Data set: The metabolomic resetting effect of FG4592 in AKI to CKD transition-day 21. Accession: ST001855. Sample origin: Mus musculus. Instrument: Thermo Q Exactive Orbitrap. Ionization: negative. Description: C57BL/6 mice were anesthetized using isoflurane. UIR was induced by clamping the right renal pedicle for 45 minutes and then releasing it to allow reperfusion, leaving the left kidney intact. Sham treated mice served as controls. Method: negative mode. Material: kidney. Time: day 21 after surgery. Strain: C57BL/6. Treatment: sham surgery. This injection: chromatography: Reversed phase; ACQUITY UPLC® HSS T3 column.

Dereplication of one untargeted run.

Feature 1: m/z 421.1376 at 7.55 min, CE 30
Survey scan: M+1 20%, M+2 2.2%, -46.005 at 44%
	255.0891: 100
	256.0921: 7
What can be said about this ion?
The ion is C18H21N4O8-. Class: Pteridines and derivatives.

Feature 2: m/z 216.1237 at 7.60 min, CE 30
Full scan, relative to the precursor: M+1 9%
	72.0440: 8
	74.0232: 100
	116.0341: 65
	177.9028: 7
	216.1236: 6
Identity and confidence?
Likely formula C10H19NO4 ([M-H]-, ion C10H18NO4-). Class: Carboxylic acids and derivatives.
Assigned peaks: 72.0440 C3H6NO- loss of C7H12O3 | 74.0232 C2H4NO2- loss of C8H14O2 | 116.0341 C4H6NO3- loss of C6H12O | 216.1236 precursor
Structure candidates for C10H19NO4 [M-H]-, most likely first: 2-(3-hydroxyoctanoylamino)acetic acid, CCCCCC(O)CC(=O)NCC(=O)O (in silico): 15% | none of these: 85%

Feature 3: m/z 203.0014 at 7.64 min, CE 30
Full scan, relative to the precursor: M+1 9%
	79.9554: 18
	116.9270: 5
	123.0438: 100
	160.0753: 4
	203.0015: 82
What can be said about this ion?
Likely formula C7H8O5S ([M-H]-, ion C7H7O5S-). Class: Organic sulfuric acids and derivatives.
Assigned peaks: 123.0438 C7H7O2- loss of SO3 | 203.0015 precursor

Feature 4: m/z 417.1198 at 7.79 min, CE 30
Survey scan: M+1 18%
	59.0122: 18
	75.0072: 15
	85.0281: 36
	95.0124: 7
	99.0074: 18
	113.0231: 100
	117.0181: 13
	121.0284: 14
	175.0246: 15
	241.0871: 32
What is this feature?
Likely formula C21H22O9 ([M-H]-, ion C21H21O9-).
Assigned peaks: 59.0122 C2H3O2- | 75.0072 C2H3O3- | 85.0281 C4H5O2- | 95.0124 C5H3O2- | 99.0074 C4H3O3- | 113.0231 C5H5O3- | 117.0181 C4H5O4- | 121.0284 C7H5O2- | 175.0246 C6H7O6- | 241.0871 C15H13O3- loss of C6H8O6
Structure candidates for C21H22O9 [M-H]-, most likely first: Equol 4'-O-glucuronide, O=C(O)C1OC(Oc2ccc(C3COc4cc(O)ccc4C3)cc2)C(O)C(O)C1O: 15% | Equol 7-O-glucuronide, O=C(O)C1OC(Oc2ccc3c(c2)OCC(c2ccc(O)cc2)C3)C(O)C(O)C1O: 13% | none of these: 72%

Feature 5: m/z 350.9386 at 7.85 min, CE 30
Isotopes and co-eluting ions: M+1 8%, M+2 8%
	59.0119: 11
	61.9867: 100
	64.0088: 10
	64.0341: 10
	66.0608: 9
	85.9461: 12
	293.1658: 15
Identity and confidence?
No confident match or formula.

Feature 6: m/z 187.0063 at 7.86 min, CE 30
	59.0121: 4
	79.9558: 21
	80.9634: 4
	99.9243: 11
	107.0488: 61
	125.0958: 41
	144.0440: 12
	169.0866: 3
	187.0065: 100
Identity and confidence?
Likely formula C7H8O4S ([M-H]-, ion C7H7O4S-). Class: Organic sulfuric acids and derivatives.
Assigned peaks: 59.0121 C2H3O2- loss of C5H4O2S | 80.9634 HO3S- loss of C7H6O | 107.0488 C7H7O- loss of SO3 | 187.0065 precursor
Structure candidates for C7H8O4S [M-H]-, most likely first: o-cresol sulfate, Cc1ccccc1OS(=O)(=O)O: 10% | p-Cresol sulfate, Cc1ccc(OS(=O)(=O)O)cc1: 9% | (3-methylphenyl) hydrogen sulfate, Cc1cccc(OS(=O)(=O)O)c1: 4% | none of these: 77%

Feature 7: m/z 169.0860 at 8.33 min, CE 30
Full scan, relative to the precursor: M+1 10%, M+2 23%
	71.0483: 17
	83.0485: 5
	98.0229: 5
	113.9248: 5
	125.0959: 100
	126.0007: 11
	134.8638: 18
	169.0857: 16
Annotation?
The ion is C9H13O3-. This ion alone may not settle the call.
Assigned peaks: 71.0483 C4H7O- loss of C5H6O2 | 83.0485 C5H7O- loss of C4H6O2 | 125.0959 C8H13O- loss of CO2 | 169.0857 precursor

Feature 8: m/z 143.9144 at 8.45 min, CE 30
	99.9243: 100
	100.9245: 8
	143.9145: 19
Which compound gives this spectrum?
No confident match or formula.

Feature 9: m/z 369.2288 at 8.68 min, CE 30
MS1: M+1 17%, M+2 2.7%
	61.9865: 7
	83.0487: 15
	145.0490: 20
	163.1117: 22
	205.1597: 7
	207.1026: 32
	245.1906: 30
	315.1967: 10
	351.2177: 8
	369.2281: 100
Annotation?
The ion is C20H33O6-. Class: Fatty Acyls.
Assigned peaks: 83.0487 C5H7O- | 145.0490 C6H9O4- | 163.1117 C11H15O- | 205.1597 C14H21O- loss of C6H12O5 | 207.1026 C12H15O3- loss of C8H18O3 | 245.1906 C17H25O- loss of C3H8O5 | 315.1967 C20H27O3- loss of 3 H2O | 351.2177 C20H31O5- loss of H2O | 369.2281 precursor

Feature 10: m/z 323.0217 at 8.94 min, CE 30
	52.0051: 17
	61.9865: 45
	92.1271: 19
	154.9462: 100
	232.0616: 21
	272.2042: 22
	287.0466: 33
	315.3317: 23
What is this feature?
Not annotated.

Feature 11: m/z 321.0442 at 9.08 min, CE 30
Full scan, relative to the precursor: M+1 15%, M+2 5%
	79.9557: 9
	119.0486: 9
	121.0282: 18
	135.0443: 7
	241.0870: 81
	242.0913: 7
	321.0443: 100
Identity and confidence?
Likely formula C15H14O6S ([M-H]-, ion C15H13O6S-).
Assigned peaks: 119.0486 C8H7O- | 121.0282 C7H5O2- | 135.0443 C8H7O2- loss of C7H6O4S | 241.0870 C15H13O3- loss of SO3 | 321.0443 precursor
Structure candidates for C15H14O6S [M-H]-, most likely first: O=S(=O)(O)Oc1ccc(C2COc3cc(O)ccc3C2)cc1: 44% | O=S(=O)(O)Oc1ccc2c(c1)OCC(c1ccc(O)cc1)C2 (in silico): 3% | none of these: 53%

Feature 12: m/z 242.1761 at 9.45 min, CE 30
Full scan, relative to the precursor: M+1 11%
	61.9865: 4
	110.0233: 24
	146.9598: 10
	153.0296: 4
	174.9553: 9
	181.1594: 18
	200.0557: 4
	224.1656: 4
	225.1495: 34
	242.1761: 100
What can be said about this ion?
The ion is C13H24NO3-. Class: Fatty Acyls.
Assigned peaks: 110.0233 C5H4NO2- loss of C8H20O | 181.1594 C12H21O- loss of CH3NO2 | 224.1656 C13H22NO2- loss of H2O | 225.1495 C13H21O3- loss of NH3 | 242.1761 precursor
